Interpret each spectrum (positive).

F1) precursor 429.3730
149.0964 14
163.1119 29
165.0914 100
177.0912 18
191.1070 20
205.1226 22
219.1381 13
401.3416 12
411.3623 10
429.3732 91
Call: Composition C29H49O2+; not identified further. Confidence 0.99. RT = 325 s.
Peak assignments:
429.3732 C29H49O2+ precursor
411.3623 C29H47O+ loss of H2O
401.3416 C27H45O2+ loss of C2H4
219.1381 C14H19O2+
205.1226 C13H17O2+
191.1070 C12H15O2+
177.0912 C11H13O2+
165.0914 C10H13O2+
163.1119 C11H15O+
149.0964 C10H13O+

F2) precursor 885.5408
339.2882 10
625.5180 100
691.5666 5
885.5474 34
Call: Ion C47H82O13P+, likely [M+H]+ of C47H81O13P; structure open. Confidence 1.00. RT = 327 s.
Peak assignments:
885.5474 C47H82O13P+ precursor
339.2882 C21H39O3+

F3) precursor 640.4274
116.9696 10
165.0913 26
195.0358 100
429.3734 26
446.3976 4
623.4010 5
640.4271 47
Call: No confident match or formula. RT = 329 s

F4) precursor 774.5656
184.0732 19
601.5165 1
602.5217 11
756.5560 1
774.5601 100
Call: Unknown. RT = 331 s

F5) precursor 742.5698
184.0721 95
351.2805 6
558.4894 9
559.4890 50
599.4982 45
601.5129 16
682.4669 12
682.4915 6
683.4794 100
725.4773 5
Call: [M+H]+ of PC O-34:3, C42H80NO7P (rule-based lipid annotation). Only the total of carbons and double bonds is known. RT = 336 s.
Peak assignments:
558.4894 C36H64NO3+ loss of C6H17O4P

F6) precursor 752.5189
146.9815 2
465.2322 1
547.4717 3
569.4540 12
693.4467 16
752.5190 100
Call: Ion C40H76NNaO8P+, likely [M+Na]+ of C40H76NO8P; structure open. Confidence 0.98. RT = 336 s.
Peak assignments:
752.5190 C40H76NNaO8P+ precursor
693.4467 C37H67NaO8P+ loss of C3H9N
146.9815 C2H5NaO4P+

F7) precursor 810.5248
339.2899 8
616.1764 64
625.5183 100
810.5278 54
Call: Level 3: PS 38:5 | C44H76NO10P | [M+H]+. RT = 337 s.
Peak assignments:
810.5278 C44H77NO10P+ precursor
339.2899 C21H39O3+

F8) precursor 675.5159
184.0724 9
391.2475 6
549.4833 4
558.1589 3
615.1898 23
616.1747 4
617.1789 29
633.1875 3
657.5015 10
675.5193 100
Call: No annotation. RT = 338 s

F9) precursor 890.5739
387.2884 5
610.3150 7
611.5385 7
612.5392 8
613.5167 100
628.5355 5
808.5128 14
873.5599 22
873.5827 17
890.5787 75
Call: [M+NH4]+ of PI 37:4, C46H81O13P (rule-based lipid annotation). RT = 340 s.
Peak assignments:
890.5787 C46H85NO13P+ precursor
808.5128 C44H75NO10P+ loss of C2H10O3
613.5167 C40H69O4+
611.5385 C41H71O3+
387.2884 C25H39O3+

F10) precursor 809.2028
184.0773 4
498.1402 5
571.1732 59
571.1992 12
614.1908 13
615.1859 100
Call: No confident match or formula. RT = 342 s

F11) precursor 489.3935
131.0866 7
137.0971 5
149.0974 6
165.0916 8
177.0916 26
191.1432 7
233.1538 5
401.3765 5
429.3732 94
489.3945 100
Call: Composition C31H53O4+; not identified further. Confidence 0.98. RT = 343 s.
Peak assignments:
489.3945 C31H53O4+ precursor
429.3732 C29H49O2+ loss of C2H4O2
401.3765 C28H49O+ loss of C3H4O3
233.1538 C15H21O2+
191.1432 C13H19O+
177.0916 C11H13O2+
165.0916 C10H13O2+
137.0971 C9H13O+
131.0866 C10H11+

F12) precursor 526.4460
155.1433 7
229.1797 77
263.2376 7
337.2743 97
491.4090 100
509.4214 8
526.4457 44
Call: Lipid: DG 10:0_18:2 (C31H56O5, [M+NH4]+). RT = 344 s.
Peak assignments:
526.4457 C31H60NO5+ precursor
509.4214 C31H57O5+ loss of NH3
491.4090 C31H55O4+ loss of H2O + NH3
337.2743 C21H37O3+ loss of C10H23NO2
263.2376 C18H31O+
229.1797 C13H25O3+
155.1433 C10H19O+

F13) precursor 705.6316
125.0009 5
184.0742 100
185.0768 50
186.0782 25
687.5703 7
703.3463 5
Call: No annotation. RT = 348 s

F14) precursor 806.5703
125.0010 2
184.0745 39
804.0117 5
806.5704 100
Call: phosphatidylcholine; PC 38:6; C46H80NO8P; [M+H]+. Only the total of carbons and double bonds is known. RT = 352 s.
Peak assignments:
806.5704 C46H81NO8P+ precursor
184.0745 C5H15NO4P+
125.0010 C2H6O4P+

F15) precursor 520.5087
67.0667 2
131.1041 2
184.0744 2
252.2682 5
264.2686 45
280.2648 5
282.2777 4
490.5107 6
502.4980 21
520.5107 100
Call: Composition C34H66NO2+; not identified further. Likely class: Sphingolipids. Confidence 1.00. RT = 353 s.
Peak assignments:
520.5107 C34H66NO2+ precursor
502.4980 C34H64NO+ loss of H2O
280.2648 C18H34NO+
264.2686 C18H34N+
252.2682 C17H34N+

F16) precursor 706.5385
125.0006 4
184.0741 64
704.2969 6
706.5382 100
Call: [M+H]+ of PC 30:0, C38H76NO8P (rule-based lipid annotation). RT = 353 s.
Peak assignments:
706.5382 C38H77NO8P+ precursor
184.0741 C5H15NO4P+
125.0006 C2H6O4P+

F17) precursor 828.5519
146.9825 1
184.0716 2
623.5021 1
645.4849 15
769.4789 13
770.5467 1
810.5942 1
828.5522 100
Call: Ion C46H80NNaO8P+, likely [M+Na]+ of C46H80NO8P; structure open. Confidence 0.92. RT = 354 s.
Peak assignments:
828.5522 C46H80NNaO8P+ precursor
769.4789 C43H71NaO8P+ loss of C3H9N
146.9825 C2H5NaO4P+

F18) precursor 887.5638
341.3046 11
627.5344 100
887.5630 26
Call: Ion C47H84O13P+, likely [M+H]+ of C47H83O13P; structure open. Likely class: Glycerophospholipids. Confidence 1.00. RT = 355 s.
Peak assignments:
887.5630 C47H84O13P+ precursor
627.5344 C41H71O4+
341.3046 C21H41O3+

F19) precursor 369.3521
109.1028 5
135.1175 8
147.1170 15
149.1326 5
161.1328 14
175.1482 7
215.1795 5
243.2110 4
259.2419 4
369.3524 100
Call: Composition C27H45+; not identified further. Likely class: Steroids and steroid derivatives. Confidence 1.00. RT = 358 s.
Peak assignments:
369.3524 C27H45+ precursor
259.2419 C19H31+ loss of C8H14
243.2110 C18H27+ loss of C9H18
215.1795 C16H23+ loss of C11H22
175.1482 C13H19+ loss of C14H26
161.1328 C12H17+
149.1326 C11H17+
147.1170 C11H15+
135.1175 C10H15+

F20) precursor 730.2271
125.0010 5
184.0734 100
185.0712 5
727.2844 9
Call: No annotation. RT = 363 s

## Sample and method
Source given for the study: Homo sapiens/Rattus norvegicus
Method: QTOF positive mode
Dataset: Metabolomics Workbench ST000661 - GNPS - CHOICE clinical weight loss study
